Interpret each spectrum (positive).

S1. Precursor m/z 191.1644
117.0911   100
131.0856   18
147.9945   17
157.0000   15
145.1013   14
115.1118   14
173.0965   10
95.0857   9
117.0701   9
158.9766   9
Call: C10H23O3+; most likely C10H22O3 as [M+H]+. No structure assigned. Observed at 6.7 min.
Peaks:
95.0857 C7H11+ (loss of C3H12O3)
115.1118 C7H15O+ (loss of C3H8O2)
117.0911 C6H13O2+ (loss of C4H10O)

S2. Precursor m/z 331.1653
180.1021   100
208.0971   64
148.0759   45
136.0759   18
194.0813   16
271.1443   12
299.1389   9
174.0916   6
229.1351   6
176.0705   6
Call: The ion is C18H23N2O4+. Observed at 6.9 min.
Peaks:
136.0759 C8H10NO+
148.0759 C9H10NO+
174.0916 C11H12NO+
176.0705 C10H10NO2+
180.1021 C10H14NO2+
194.0813 C10H12NO3+
208.0971 C11H14NO3+
271.1443 C16H19N2O2+ (loss of C2H4O2)
299.1389 C17H19N2O3+ (loss of CH4O)

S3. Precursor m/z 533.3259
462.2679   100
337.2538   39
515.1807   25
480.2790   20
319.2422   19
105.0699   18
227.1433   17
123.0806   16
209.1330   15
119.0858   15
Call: Taurocholic acid, CC(CCC(=O)NCCS(=O)(=O)O)C1CCC2C3C(O)CC4CC(O)CCC4(C)C3CC(O)C12C or a close isomer (C26H45NO7S, [M+NH4]+). Observed at 7.0 min.
Ranked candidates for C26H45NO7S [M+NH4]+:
Taurocholic acid, CC(CCC(=O)NCCS(=O)(=O)O)C1CCC2C3C(O)CC4CC(O)CCC4(C)C3CC(O)C12C: 0.14
CC(CCC(=O)NCCS(=O)(=O)O)C1CCC2C3(O)CCC4CC(O)CCC4(C)C3CC(O)C12C: 0.06
something else: 0.80
Peaks:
105.0699 C8H9+
119.0858 C9H11+
123.0806 C8H11O+
209.1330 C16H17+
227.1433 C16H19O+
337.2538 C24H33O+
462.2679 C26H40NO4S+ (loss of H9NO3)
480.2790 C26H42NO5S+ (loss of 2 H2O + NH3)

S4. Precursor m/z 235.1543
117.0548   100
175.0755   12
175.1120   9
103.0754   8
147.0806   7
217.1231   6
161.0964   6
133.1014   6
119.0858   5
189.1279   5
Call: C11H23O5+; most likely C11H22O5 as [M+H]+. No structure assigned. Observed at 7.1 min.
Peaks:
103.0754 C5H11O2+
117.0548 C5H9O3+
119.0858 C9H11+
133.1014 C10H13+
147.0806 C10H11O+ (loss of CH12O4)

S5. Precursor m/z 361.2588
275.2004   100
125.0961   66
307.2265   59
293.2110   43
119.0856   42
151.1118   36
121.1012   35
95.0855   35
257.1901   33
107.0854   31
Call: C19H37O6+; most likely C19H36O6 as [M+H]+. No structure assigned. Observed at 7.5 min.
Peaks:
95.0855 C7H11+
107.0854 C8H11+
119.0856 C9H11+
121.1012 C9H13+
125.0961 C8H13O+
151.1118 C10H15O+
257.1901 C18H25O+
275.2004 C18H27O2+ (loss of CH10O4)
293.2110 C18H29O3+ (loss of CH8O3)
307.2265 C19H31O3+ (loss of 3 H2O)

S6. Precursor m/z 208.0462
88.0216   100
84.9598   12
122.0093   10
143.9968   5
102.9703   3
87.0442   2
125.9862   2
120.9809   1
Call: C7H14NO2S2+; most likely C7H13NO2S2 as [M+H]+. No structure assigned. Observed at 7.5 min.
Ranked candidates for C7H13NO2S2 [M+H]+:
methyl 3-(dimethylcarbamothioylsulfanyl)propanoate, COC(=O)CCSC(=S)N(C)C: 0.28
CC(CC(=O)O)SC(=S)N(C)C (in silico): 0.07
something else: 0.65
Peaks:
88.0216 C3H6NS+
122.0093 C3H8NS2+ (loss of C4H6O2)

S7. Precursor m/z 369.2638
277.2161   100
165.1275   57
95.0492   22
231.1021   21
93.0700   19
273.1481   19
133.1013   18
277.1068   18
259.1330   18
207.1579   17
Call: The ion is C21H37O5+. Observed at 7.7 min.
Ranked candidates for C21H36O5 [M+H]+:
Beta-Cortol, CC12CCC(O)CC1CCC1C2C(O)CC2(C)C1CCC2(O)C(O)CO: 0.15
Carboprost, CCCCCC(C)(O)C=CC1C(O)CC(O)C1CC=CCCCC(=O)O: 0.03
something else: 0.82
Peaks:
93.0700 C7H9+
95.0492 C6H7O+
133.1013 C10H13+
165.1275 C11H17O+
277.2161 C18H29O2+ (loss of C3H8O3)

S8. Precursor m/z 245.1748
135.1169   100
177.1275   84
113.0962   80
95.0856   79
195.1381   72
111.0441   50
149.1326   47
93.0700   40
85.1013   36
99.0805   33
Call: C13H25O4+; most likely C13H24O4 as [M+H]+. No structure assigned. Observed at 8.2 min.
Peaks:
85.1013 C6H13+
93.0700 C7H9+
95.0856 C7H11+
99.0805 C6H11O+
111.0441 C6H7O2+
113.0962 C7H13O+
135.1169 C10H15+
149.1326 C11H17+ (loss of C2H8O4)
177.1275 C12H17O+ (loss of CH8O3)
195.1381 C12H19O2+ (loss of CH6O2)

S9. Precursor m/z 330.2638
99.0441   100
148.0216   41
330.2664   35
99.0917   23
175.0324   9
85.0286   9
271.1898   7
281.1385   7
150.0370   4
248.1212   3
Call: The ion is C18H36NO4+. Observed at 8.4 min.
Peaks:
85.0286 C4H5O2+
99.0441 C5H7O2+
271.1898 C15H27O4+ (loss of C3H9N)
330.2664 C18H36NO4+ precursor

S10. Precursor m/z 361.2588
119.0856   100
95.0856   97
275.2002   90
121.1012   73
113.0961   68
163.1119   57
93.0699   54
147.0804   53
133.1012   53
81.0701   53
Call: C19H37O6+; most likely C19H36O6 as [M+H]+. No structure assigned. Observed at 8.4 min.
Peaks:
81.0701 C6H9+
93.0699 C7H9+
95.0856 C7H11+
113.0961 C7H13O+
119.0856 C9H11+
121.1012 C9H13+
133.1012 C10H13+
147.0804 C10H11O+
163.1119 C11H15O+
275.2002 C18H27O2+ (loss of CH10O4)

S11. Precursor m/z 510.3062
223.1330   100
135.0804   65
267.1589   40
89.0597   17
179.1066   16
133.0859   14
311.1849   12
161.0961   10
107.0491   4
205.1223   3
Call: C27H44NO8+; most likely C27H40O8 as [M+NH4]+. No structure assigned. Class: Benzene and substituted derivatives. Observed at 8.4 min.
Ranked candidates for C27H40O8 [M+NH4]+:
CC(C)(c1ccc(OCCOCCOCCO)cc1)c1ccc(OCCOCCOCCO)cc1: 0.25
CC(C)(c1ccc(OCCOCCO)cc1)c1ccc(OCCOCCOCCOCCO)cc1 (in silico): 0.08
CCC(c1ccc(OCCOCCOCCO)cc1)c1ccc(OCCOCCOCCO)cc1: 0.04
something else: 0.63
Peaks:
107.0491 C7H7O+
135.0804 C9H11O+
161.0961 C11H13O+
179.1066 C11H15O2+
223.1330 C13H19O3+
267.1589 C15H23O4+
311.1849 C17H27O5+

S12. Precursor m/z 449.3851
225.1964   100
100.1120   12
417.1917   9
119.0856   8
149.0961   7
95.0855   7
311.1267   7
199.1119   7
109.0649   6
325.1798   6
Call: The ion is C26H49N4O2+. Observed at 8.5 min.
Peaks:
95.0855 C7H11+
100.1120 C6H14N+
109.0649 C7H9O+
119.0856 C9H11+
149.0961 C10H13O+
199.1119 C14H15O+
225.1964 C13H25N2O+

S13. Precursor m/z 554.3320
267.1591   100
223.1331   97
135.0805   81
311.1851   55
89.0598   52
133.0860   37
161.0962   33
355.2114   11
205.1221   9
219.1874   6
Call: C29H48NO9+; most likely C29H44O9 as [M+NH4]+. No structure assigned. Class: Benzene and substituted derivatives. Observed at 8.5 min.
Ranked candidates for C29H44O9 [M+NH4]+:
CC(C)(c1ccc(OCCOCCOCCO)cc1)c1ccc(OCCOCCOCCOCCO)cc1 (in silico): 0.16
CC(C)(c1ccc(OCCOCCOCCO)cc1)c1ccc(OCCOCCOCCO)c(CCO)c1: 0.06
something else: 0.78
Peaks:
89.0598 C4H9O2+
133.0860 C6H13O3+
135.0805 C9H11O+
161.0962 C11H13O+
205.1221 C13H17O2+
223.1331 C13H19O3+
267.1591 C15H23O4+
311.1851 C17H27O5+
355.2114 C19H31O6+

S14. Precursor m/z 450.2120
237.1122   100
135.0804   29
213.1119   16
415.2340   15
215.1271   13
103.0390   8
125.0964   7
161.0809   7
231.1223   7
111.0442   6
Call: C23H32NO8+; most likely C23H28O8 as [M+NH4]+. No structure assigned. Class: Benzene and substituted derivatives. Observed at 8.9 min.
Peaks:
103.0390 C4H7O3+
111.0442 C6H7O2+
125.0964 C8H13O+
135.0804 C9H11O+
161.0809 C7H13O4+
213.1119 C11H17O4+
215.1271 C11H19O4+
231.1223 C11H19O5+
237.1122 C13H17O4+

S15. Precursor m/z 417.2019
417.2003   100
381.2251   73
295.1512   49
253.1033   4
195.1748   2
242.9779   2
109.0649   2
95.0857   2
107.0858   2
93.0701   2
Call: Unknown. Observed at 9.0 min.

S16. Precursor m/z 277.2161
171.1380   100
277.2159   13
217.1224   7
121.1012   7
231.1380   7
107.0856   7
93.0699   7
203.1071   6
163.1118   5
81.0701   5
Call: The ion is C18H29O2+. Observed at 9.0 min.
Peaks:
81.0701 C6H9+
93.0699 C7H9+
107.0856 C8H11+
121.1012 C9H13+
163.1118 C11H15O+
171.1380 C10H19O2+
277.2159 C18H29O2+ precursor

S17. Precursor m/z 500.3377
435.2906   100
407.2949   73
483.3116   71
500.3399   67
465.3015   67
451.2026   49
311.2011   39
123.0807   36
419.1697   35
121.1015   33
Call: The ion is C30H46NO5+. Observed at 9.2 min.
Peaks:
121.1015 C9H13+
123.0807 C8H11O+
311.2011 C21H27O2+
407.2949 C28H39O2+ (loss of C2H7NO3)
435.2906 C29H39O3+ (loss of CH7NO2)
465.3015 C30H41O4+ (loss of H2O + NH3)
483.3116 C30H43O5+ (loss of NH3)
500.3399 C30H46NO5+ precursor

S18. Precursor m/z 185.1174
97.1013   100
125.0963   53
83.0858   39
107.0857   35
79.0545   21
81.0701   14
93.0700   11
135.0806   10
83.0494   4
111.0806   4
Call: The ion is C10H17O3+. Observed at 9.2 min.
Peaks:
79.0545 C6H7+
81.0701 C6H9+
83.0494 C5H7O+
83.0858 C6H11+
93.0700 C7H9+ (loss of C3H8O3)
97.1013 C7H13+ (loss of C3H4O3)
107.0857 C8H11+ (loss of C2H6O3)
125.0963 C8H13O+ (loss of C2H4O2)
135.0806 C9H11O+ (loss of CH6O2)

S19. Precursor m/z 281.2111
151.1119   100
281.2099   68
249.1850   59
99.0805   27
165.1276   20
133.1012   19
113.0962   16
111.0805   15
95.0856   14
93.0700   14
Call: The ion is C17H29O3+. Observed at 9.3 min.
Peaks:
93.0700 C7H9+
95.0856 C7H11+
99.0805 C6H11O+
111.0805 C7H11O+
113.0962 C7H13O+
133.1012 C10H13+
151.1119 C10H15O+
165.1276 C11H17O+
249.1850 C16H25O2+ (loss of CH4O)
281.2099 C17H29O3+ precursor

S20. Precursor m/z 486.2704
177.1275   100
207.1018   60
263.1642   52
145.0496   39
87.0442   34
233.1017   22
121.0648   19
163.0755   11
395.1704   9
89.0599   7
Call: C24H40NO9+; most likely C24H36O9 as [M+NH4]+. No structure assigned. Class: Benzene and substituted derivatives. Observed at 9.4 min.
Ranked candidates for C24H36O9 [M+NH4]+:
Cc1cc(CCC(=O)OCCOCCOCCOC(=O)CCC(=O)O)cc(C(C)(C)C)c1O (in silico): 0.17
something else: 0.83
Peaks:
87.0442 C4H7O2+
89.0599 C4H9O2+
121.0648 C8H9O+
145.0496 C6H9O4+
163.0755 C10H11O2+
177.1275 C12H17O+
207.1018 C12H15O3+
233.1017 C10H17O6+
263.1642 C16H23O3+

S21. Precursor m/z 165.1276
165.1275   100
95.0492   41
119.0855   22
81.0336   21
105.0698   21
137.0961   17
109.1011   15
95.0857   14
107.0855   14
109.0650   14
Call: C11H17O+; most likely C11H16O as [M+H]+. No structure assigned. Class: Organooxygen compounds. Observed at 9.5 min.
Ranked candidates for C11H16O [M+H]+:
bicyclo[5.3.1]undec-7-en-2-one, O=C1CCCCC2=CCCC1C2: 0.10
something else: 0.90
Peaks:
81.0336 C5H5O+ (loss of C6H12)
95.0492 C6H7O+ (loss of C5H10)
95.0857 C7H11+ (loss of C4H6O)
105.0698 C8H9+ (loss of C3H8O)
107.0855 C8H11+ (loss of C3H6O)
109.0650 C7H9O+ (loss of C4H8)
109.1011 C8H13+ (loss of C3H4O)
119.0855 C9H11+ (loss of C2H6O)
137.0961 C9H13O+ (loss of C2H4)
165.1275 C11H17O+ precursor

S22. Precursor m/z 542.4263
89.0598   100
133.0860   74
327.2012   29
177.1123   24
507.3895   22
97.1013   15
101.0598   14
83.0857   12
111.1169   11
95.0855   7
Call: C27H60NO9+; most likely C27H56O9 as [M+NH4]+. No structure assigned. Observed at 9.5 min.
Peaks:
83.0857 C6H11+
89.0598 C4H9O2+
95.0855 C7H11+
97.1013 C7H13+
101.0598 C5H9O2+
111.1169 C8H15+
133.0860 C6H13O3+
177.1123 C8H17O4+
327.2012 C14H31O8+
507.3895 C27H55O8+ (loss of H2O + NH3)

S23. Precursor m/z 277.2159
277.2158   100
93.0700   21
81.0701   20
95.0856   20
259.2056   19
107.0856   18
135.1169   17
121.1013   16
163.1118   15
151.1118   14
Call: The ion is C18H29O2+. Observed at 9.6 min.
Peaks:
81.0701 C6H9+
93.0700 C7H9+
95.0856 C7H11+
107.0856 C8H11+
121.1013 C9H13+
135.1169 C10H15+
151.1118 C10H15O+
163.1118 C11H15O+
259.2056 C18H27O+ (loss of H2O)
277.2158 C18H29O2+ precursor

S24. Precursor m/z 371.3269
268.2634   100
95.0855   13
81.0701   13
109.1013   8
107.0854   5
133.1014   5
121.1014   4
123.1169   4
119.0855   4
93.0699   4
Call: Level 3: C21H43N2O3 | [M]+ | Myristamidopropyl betaine or isomer | CCCCCCCCCCCCCC(=O)NCCC[N+](C)(C)CC(=O)O The spectrum does not place double bonds or branches. Observed at 9.6 min.
Peaks:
81.0701 C6H9+
95.0855 C7H11+
109.1013 C8H13+
123.1169 C9H15+
268.2634 C17H34NO+

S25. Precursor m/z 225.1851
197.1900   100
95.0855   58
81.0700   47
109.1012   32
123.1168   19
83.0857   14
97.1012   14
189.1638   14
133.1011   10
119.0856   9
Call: The ion is C14H25O2+. Observed at 9.8 min.
Peaks:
81.0700 C6H9+
83.0857 C6H11+
95.0855 C7H11+
97.1012 C7H13+
109.1012 C8H13+
119.0856 C9H11+
123.1168 C9H15+
189.1638 C14H21+ (loss of 2 H2O)
197.1900 C13H25O+ (loss of CO)

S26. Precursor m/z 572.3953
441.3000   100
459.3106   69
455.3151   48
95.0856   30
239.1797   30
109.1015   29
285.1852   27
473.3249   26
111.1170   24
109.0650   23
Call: The ion is C34H54NO6+. Observed at 9.9 min.
Peaks:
95.0856 C7H11+
109.0650 C7H9O+
109.1015 C8H13+
111.1170 C8H15+
239.1797 C18H23+
285.1852 C19H25O2+
441.3000 C28H41O4+
455.3151 C29H43O4+
459.3106 C28H43O5+

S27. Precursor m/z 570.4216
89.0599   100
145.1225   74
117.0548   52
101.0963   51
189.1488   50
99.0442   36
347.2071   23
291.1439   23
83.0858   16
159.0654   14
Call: C28H60NO10+; most likely C28H56O10 as [M+NH4]+. No structure assigned. Observed at 10.0 min.
Peaks:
83.0858 C6H11+
89.0599 C4H9O2+
99.0442 C5H7O2+
101.0963 C6H13O+
117.0548 C5H9O3+
145.1225 C8H17O2+
159.0654 C7H11O4+
189.1488 C10H21O3+
291.1439 C13H23O7+

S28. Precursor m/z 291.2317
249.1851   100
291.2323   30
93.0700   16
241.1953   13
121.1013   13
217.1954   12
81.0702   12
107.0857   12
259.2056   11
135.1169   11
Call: The ion is C19H31O2+. Observed at 10.1 min.
Peaks:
81.0702 C6H9+
93.0700 C7H9+
107.0857 C8H11+
121.1013 C9H13+
135.1169 C10H15+
217.1954 C16H25+ (loss of C3H6O2)
241.1953 C18H25+ (loss of CH6O2)
249.1851 C16H25O2+ (loss of C3H6)
259.2056 C18H27O+ (loss of CH4O)
291.2323 C19H31O2+ precursor

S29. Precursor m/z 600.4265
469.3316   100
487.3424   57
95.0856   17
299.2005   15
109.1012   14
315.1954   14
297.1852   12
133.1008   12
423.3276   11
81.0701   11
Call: The ion is best explained as C36H58NO6+. Observed at 10.3 min.
Peaks:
81.0701 C6H9+
95.0856 C7H11+
109.1012 C8H13+
133.1008 C10H13+
297.1852 C20H25O2+
299.2005 C20H27O2+
315.1954 C20H27O3+
469.3316 C30H45O4+
487.3424 C30H47O5+

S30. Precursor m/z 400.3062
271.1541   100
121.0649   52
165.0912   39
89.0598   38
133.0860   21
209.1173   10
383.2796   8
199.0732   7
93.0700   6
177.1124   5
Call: The ion is C22H42NO5+. Class: Benzene and substituted derivatives. Observed at 10.4 min.
Peaks:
93.0700 C7H9+
121.0649 C8H9O+
165.0912 C10H13O2+
209.1173 C12H17O3+
271.1541 C14H23O5+
383.2796 C22H39O5+ (loss of NH3)

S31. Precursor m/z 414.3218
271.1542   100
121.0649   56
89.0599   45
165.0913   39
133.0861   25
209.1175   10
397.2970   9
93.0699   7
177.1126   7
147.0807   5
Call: The ion is C23H44NO5+. Observed at 10.6 min.
Peaks:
93.0699 C7H9+
121.0649 C8H9O+
147.0807 C10H11O+
165.0913 C10H13O2+
209.1175 C12H17O3+
271.1542 C14H23O5+

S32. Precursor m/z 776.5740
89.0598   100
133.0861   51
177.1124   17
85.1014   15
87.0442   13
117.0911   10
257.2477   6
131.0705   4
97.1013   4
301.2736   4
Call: C38H82NO14+; most likely C38H78O14 as [M+NH4]+. No structure assigned. Class: Organooxygen compounds. Observed at 10.8 min.
Ranked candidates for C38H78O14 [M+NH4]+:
CCCCCCCCCCCCOCCOCCOCCOCCOCCOCCOCCOCCOCCOCCOCCOCCOCCO: 0.30
something else: 0.70
Peaks:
85.1014 C6H13+
87.0442 C4H7O2+
89.0598 C4H9O2+
117.0911 C6H13O2+
133.0861 C6H13O3+
177.1124 C8H17O4+
257.2477 C16H33O2+

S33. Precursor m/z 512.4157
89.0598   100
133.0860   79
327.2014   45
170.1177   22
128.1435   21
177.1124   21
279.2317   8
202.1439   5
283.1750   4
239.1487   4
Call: The ion is C26H58NO8+. Class: Organooxygen compounds. Observed at 10.8 min.
Peaks:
89.0598 C4H9O2+
133.0860 C6H13O3+
170.1177 C9H16NO2+
177.1124 C8H17O4+
202.1439 C10H20NO3+
239.1487 C10H23O6+
279.2317 C18H31O2+
283.1750 C12H27O7+
327.2014 C14H31O8+

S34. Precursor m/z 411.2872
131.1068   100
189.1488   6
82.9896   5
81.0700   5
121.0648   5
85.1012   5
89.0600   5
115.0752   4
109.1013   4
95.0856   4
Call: The ion is C25H40NaO3+. Another ion of the same compound would help confirm this. Observed at 10.8 min.
Peaks:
81.0700 C6H9+
85.1012 C6H13+
115.0752 C6H11O2+
121.0648 C8H9O+
131.1068 C7H15O2+
189.1488 C10H21O3+

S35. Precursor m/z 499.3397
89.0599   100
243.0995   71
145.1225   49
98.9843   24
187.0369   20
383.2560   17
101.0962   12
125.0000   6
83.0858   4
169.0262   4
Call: C24H52O8P+; most likely C24H51O8P as [M+H]+. No structure assigned. Class: Organic phosphoric acids and derivatives. Observed at 10.9 min.
Peaks:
89.0599 C4H9O2+
98.9843 H4O4P+
101.0962 C6H13O+
125.0000 C2H6O4P+
145.1225 C8H17O2+
187.0369 C4H12O6P+
243.0995 C8H20O6P+
383.2560 C18H40O6P+

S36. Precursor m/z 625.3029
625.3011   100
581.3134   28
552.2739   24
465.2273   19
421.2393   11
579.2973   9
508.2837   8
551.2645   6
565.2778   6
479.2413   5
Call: C36H41N4O6+; most likely C36H40N4O6 as [M+H]+. No structure assigned. Class: Tetrapyrroles and derivatives. Observed at 11.0 min.
Ranked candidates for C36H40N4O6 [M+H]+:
C=Cc1c(C)c2cc3nc(c(CC(=O)OC)c4nc(cc5[nH]c(cc1[nH]2)c(C)c5CC)C(C)=C4C(=O)O)C(CCC(=O)OC)C3C: 0.22
something else: 0.78
Peaks:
421.2393 C28H29N4+
465.2273 C28H33O6+
479.2413 C27H33N3O5+•
551.2645 C33H35N4O4+ (loss of C3H6O2)
552.2739 C35H38NO5+ (loss of CH3N3O)
579.2973 C35H39N4O4+ (loss of CH2O2)
581.3134 C35H41N4O4+ (loss of CO2)
625.3011 C36H41N4O6+ precursor

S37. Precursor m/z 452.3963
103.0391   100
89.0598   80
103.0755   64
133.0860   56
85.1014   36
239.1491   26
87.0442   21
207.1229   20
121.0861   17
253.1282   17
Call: C24H54NO6+; most likely C24H50O6 as [M+NH4]+. No structure assigned. Observed at 11.0 min.
Ranked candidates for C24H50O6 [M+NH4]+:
CCCCCCCCCCCCCCOCCOCCOCCOCCOCCO: 0.49
something else: 0.51
Peaks:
85.1014 C6H13+
87.0442 C4H7O2+
103.0391 C4H7O3+
103.0755 C5H11O2+
121.0861 C5H13O3+
207.1229 C9H19O5+
239.1491 C10H23O6+

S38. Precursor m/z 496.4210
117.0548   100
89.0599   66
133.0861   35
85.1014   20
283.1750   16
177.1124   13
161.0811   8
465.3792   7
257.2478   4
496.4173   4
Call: C26H58NO7+; most likely C26H54O7 as [M+NH4]+. No structure assigned. Class: Organooxygen compounds. Observed at 11.1 min.
Ranked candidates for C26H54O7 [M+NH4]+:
3,6,9,12,15,18-Hexaoxadotriacontan-1-ol, CCCCCCCCCCCCCCOCCOCCOCCOCCOCCOCCO: 0.11
CCCCCCCCCCCCCOCCOCCOCCOCCOCCOCCOC: 0.05
something else: 0.84
Peaks:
85.1014 C6H13+
117.0548 C5H9O3+
161.0811 C7H13O4+
257.2478 C16H33O2+
283.1750 C12H27O7+
465.3792 C25H53O7+ (loss of CH5N)
496.4173 C26H58NO7+ precursor

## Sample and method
Source given for the study: environmental samples
Mass spectrometer: Q Exactive
Preparation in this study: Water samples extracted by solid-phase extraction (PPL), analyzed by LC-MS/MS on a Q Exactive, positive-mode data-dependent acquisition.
Extract: solid-phase extraction (PPL)
Setting: coral reef, Moorea
Material: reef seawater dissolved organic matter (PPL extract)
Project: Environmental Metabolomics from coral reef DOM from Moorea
